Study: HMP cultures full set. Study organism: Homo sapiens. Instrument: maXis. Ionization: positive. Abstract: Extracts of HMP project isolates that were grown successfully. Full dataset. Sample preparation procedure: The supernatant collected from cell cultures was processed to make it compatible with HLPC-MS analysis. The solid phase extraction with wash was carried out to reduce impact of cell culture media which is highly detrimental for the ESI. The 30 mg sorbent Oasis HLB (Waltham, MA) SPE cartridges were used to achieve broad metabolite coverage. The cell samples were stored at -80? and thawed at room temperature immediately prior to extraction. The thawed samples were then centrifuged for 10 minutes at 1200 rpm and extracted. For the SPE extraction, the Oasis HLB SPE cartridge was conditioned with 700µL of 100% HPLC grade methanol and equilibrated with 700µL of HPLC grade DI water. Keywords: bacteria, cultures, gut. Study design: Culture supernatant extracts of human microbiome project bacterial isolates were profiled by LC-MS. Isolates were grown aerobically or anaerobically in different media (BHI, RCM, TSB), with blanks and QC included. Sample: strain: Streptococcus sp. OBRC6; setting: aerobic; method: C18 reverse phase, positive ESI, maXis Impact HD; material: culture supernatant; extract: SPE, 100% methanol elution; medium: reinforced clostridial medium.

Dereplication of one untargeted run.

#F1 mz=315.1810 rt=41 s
strong (>30%): 84.0805 [C5H10N+] 130.0640 [C9H8N+] 298.1525 [C17H20N3O2+ loss of NH3] 315.1804 [C17H23N4O2+ (precursor)]
medium (5-30%): 84.0442 [C4H6NO+] 86.0957 [C5H12N+] 97.0283 [C5H5O2+] 110.0700 [C5H8N3+] 113.0321 116.0678 120.0818 127.0858 [C6H11N2O+] 129.1020 136.0719 141.0661 [C6H9N2O2+] 155.0815 [C7H11N2O2+] 155.1169 [C8H15N2O+] 167.0767 169.0969 [C8H13N2O2+] 170.0589 [C11H8NO+] 177.1026 181.0942 186.0830 199.1057 203.1385 231.1225 [C12H15N4O+ loss of C5H8O] 299.1539 313.1818
Result: Ion formula probably C17H23N4O2+.

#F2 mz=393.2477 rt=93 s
strong (>30%): 197.1279 [C10H17N2O2+]
medium (5-30%): 120.0796 169.1325 [C9H17N2O+] 198.1319
weak (<5%): 84.0798 86.0948 110.0701 116.0698 124.1107 [C8H14N+] 129.0996 154.0720 175.1170 244.1332 357.2057 391.1913
Result: Ion formula C20H33N4O4+; adduct and structure open.

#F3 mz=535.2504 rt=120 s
strong (>30%): 331.1607
medium (5-30%): 86.0591 [C4H8NO+] 120.0805 129.0647 [C5H9N2O2+] 129.1013 143.0805 [C6H11N2O2+] 171.0772 [C10H9N3+•] 242.1131 [C10H16N3O4+] 332.1626 446.2010 [C21H28N5O6+ loss of C3H7NO2]
weak (<5%): 84.0814 [C5H10N+] 86.0967 [C5H12N+] 101.0700 110.0689 127.0852 130.0540 136.0746 152.0541 155.0815 161.0916 177.1011 188.1015 227.1089 227.1367 260.1224 418.2085 532.2652 533.2760
Result: Likely formula C24H34N6O8 ([M+H]+, ion C24H35N6O8+).

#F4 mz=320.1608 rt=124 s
strong (>30%): 120.0799 127.0857 [C6H11N2O+] 155.0807 [C7H11N2O2+] 263.1396
medium (5-30%): 84.0442 [C4H6NO+] 84.0799 [C5H10N+] 86.0963 [C5H12N+] 102.0560 110.0708 [C5H8N3+] 114.0906 [C6H12NO+] 128.0729 129.1009 136.0757 [C8H10NO+] 156.0820 166.0871 171.0755 [C7H11N2O3+] 244.1650 303.1336 [C16H19N2O4+ loss of NH3] 306.6689 320.1576 [C16H22N3O4+ (precursor)]
weak (<5%): 114.0629 116.0687 [C5H10NO2+] 130.0506 141.0992 148.0592 [C5H10NO4+] 148.0709 [C4H10N3O3+] 181.1322 [C10H17N2O+] 318.1571
Result: Likely formula C16H21N3O4 ([M+H]+, ion C16H22N3O4+).
Chance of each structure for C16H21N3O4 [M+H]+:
- Gly-Phe-Pro, NCC(=O)NC(Cc1ccccc1)C(=O)N1CCCC1C(=O)O, p=9%
- Gly-Pro-Phe, NCC(=O)N1CCCC1C(=O)NC(Cc1ccccc1)C(=O)O, p=9%
- not listed, p=82%

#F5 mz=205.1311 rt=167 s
strong (>30%): 178.1204 [C9H17NNaO+ loss of HCN] 205.1305 [C10H18N2NaO+ (precursor)]
weak (<5%): 121.0883 132.0732 146.0566 [C7H9NNaO+ loss of C3H9N] 159.0863 161.1203 179.1129 180.2119 196.1299
Result: Ion formula C10H18N2NaO+; adduct and structure open.

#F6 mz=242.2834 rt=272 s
strong (>30%): 242.2842 [C16H36N+ (precursor)]
medium (5-30%): 85.1012 [C6H13+]
weak (<5%): 86.1059 99.1161 [C7H15+] 113.1310 [C8H17+] 113.9867 120.0755 135.9401 137.9927 149.1308 159.9838 175.0719 197.1110 197.1301 206.9759 209.0670 213.1268 216.1013
Result: Ion formula C16H36N+; adduct and structure open.
